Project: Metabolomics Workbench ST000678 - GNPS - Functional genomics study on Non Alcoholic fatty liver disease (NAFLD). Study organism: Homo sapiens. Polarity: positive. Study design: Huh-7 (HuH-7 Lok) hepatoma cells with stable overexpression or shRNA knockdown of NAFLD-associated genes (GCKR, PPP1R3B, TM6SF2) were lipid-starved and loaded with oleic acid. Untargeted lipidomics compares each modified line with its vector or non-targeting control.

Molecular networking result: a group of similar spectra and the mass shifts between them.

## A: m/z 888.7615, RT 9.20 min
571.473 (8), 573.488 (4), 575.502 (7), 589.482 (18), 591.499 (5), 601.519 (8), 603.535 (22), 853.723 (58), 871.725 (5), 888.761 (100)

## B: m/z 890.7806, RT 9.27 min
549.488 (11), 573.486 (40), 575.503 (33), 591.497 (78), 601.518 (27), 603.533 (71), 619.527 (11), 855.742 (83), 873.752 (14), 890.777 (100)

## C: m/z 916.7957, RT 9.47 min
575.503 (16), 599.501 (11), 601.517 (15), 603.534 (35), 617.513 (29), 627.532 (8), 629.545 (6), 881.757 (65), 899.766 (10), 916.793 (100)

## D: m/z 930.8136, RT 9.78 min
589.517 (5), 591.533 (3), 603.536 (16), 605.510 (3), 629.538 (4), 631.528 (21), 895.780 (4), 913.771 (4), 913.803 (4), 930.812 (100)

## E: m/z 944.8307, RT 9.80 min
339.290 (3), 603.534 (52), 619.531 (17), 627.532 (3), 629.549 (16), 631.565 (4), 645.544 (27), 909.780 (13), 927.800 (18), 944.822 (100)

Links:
C - A: 28.034 (+C2H4)
C - B: 26.015 (+C2H2)
E - C: 28.035 (+C2H4)
D - C: 14.018 (+CH2)

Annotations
A: Fragments: 853.723 C55H97O6+, 603.535 C39H71O4+. Ion C55H102NO7+, likely [M+NH4]+ of C55H98O7; structure open. Likely class: Glycerolipids.
C: Ion C57H106NO7+, likely [M+NH4]+ of C57H102O7; structure open. Likely class: Glycerolipids.
B: Peaks explained: 855.742 C55H99O6+, 603.533 C39H71O4+, 591.497 C37H67O5+, 573.486 C37H65O4+. Best ion formula, uncertain: C55H104NO7+.
E: The ion is C59H110NO7+. Likely class: Glycerolipids.
D: The ion is C58H108NO7+.
